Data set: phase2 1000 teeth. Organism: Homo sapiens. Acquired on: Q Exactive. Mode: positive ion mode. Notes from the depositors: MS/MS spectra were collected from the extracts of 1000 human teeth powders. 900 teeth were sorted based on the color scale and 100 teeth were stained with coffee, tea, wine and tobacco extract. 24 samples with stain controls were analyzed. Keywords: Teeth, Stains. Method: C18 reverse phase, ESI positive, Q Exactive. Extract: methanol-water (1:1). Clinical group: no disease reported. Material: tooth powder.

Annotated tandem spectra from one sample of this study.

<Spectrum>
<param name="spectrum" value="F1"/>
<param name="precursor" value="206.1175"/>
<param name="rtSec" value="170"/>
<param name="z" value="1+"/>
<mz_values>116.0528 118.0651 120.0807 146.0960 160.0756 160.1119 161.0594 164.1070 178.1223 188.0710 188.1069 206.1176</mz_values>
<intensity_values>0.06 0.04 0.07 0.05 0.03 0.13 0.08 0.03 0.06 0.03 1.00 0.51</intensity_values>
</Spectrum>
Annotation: Likely formula C12H15NO2 ([M+H]+, ion C12H16NO2+).

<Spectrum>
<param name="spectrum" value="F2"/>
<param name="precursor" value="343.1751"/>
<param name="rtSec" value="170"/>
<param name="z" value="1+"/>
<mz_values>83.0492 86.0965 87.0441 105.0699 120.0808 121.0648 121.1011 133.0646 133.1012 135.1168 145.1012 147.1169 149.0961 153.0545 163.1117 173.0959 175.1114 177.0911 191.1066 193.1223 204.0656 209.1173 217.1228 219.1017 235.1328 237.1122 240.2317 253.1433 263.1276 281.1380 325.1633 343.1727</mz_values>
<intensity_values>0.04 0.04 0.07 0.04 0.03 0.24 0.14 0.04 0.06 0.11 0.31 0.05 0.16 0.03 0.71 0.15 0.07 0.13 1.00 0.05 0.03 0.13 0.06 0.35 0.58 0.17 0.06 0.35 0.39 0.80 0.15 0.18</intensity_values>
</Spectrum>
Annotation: Composition C17H27O7+; not identified further.

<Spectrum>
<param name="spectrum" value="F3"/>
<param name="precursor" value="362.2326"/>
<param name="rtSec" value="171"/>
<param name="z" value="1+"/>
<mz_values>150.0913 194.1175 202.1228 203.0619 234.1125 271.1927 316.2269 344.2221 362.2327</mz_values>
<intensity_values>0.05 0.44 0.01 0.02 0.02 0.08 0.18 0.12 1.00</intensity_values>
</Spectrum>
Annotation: Likely formula C21H31NO4 ([M+H]+, ion C21H32NO4+).

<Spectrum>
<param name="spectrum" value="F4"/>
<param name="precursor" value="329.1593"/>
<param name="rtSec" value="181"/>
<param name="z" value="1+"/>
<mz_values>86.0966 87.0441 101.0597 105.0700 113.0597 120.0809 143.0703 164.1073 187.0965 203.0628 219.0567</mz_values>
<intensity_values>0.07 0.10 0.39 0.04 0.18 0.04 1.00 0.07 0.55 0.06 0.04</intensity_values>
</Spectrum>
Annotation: Composition C16H25O7+; not identified further. This ion alone may not settle the call.

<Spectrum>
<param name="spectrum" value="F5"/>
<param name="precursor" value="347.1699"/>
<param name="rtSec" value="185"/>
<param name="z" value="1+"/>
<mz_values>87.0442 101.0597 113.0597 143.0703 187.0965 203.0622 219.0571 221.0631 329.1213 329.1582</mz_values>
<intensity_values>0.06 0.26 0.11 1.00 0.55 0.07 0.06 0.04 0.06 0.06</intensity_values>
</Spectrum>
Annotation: Likely formula C16H26O8 ([M+H]+, ion C16H27O8+).
Ranked candidates for C16H26O8 [M+H]+: C=C(C)C(=O)OCC(O)COCCOCC(O)COC(=O)C(=C)C (17%); CC=CC(=O)OCC(O)COCCOCC(O)COC(=O)C=CC (5%); C=C(C)C(=O)COC(O)COCCOCC(O)COC(=O)C(=C)C (4%); something else (74%)

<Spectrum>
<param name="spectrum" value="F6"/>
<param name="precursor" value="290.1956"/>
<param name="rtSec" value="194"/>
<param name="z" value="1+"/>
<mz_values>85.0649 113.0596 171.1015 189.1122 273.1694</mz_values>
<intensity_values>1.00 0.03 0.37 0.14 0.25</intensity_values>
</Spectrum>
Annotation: Composition C14H28NO5+; not identified further.

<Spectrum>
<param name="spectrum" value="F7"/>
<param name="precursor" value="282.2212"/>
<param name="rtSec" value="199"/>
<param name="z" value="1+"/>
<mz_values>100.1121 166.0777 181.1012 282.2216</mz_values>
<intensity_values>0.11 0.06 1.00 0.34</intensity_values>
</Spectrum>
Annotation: Composition C20H28N+; not identified further. Class: Benzene and substituted derivatives.
Ranked candidates for C20H28N [M]+: CC[N+](CC)(CC)Cc1ccc(Cc2ccccc2)cc1 (in silico) (21%); something else (79%)

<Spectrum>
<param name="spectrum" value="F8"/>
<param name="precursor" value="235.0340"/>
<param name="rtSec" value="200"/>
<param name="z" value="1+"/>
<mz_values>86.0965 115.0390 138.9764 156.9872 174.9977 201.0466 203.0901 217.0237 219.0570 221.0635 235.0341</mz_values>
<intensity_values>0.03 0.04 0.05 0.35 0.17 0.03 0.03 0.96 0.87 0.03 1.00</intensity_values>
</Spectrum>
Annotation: Likely formula C12H11OPS ([M+H]+, ion C12H12OPS+).
Ranked candidates for C12H11OPS [M+H]+: OP(=S)(c1ccccc1)c1ccccc1 (41%); OP1(S)(c2ccccc2)c2ccccc21 (in silico) (3%); something else (56%)

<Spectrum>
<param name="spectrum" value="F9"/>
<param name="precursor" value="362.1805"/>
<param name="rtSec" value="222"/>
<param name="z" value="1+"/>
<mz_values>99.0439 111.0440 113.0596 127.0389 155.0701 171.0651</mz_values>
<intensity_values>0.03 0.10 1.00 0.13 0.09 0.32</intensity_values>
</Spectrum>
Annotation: Likely formula C16H24O8 ([M+NH4]+, ion C16H28NO8+). Class: Carboxylic acids and derivatives.

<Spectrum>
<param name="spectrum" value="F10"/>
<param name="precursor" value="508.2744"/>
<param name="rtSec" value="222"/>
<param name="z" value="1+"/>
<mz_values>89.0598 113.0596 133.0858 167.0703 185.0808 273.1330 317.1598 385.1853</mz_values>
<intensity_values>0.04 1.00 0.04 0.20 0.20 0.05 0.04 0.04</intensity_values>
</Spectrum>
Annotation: Likely formula C23H38O11 ([M+NH4]+, ion C23H42NO11+).

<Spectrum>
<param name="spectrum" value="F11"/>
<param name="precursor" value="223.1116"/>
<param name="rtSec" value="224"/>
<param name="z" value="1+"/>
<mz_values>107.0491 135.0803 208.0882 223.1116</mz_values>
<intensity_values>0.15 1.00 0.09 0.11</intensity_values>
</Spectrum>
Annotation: Best ion formula, uncertain: C16H15O+.

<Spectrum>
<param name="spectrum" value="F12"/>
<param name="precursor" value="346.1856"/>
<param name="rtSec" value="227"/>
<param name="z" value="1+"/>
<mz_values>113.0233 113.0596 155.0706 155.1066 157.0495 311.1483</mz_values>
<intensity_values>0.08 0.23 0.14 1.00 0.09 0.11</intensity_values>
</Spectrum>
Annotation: Likely formula C16H24O7 ([M+NH4]+, ion C16H28NO7+).
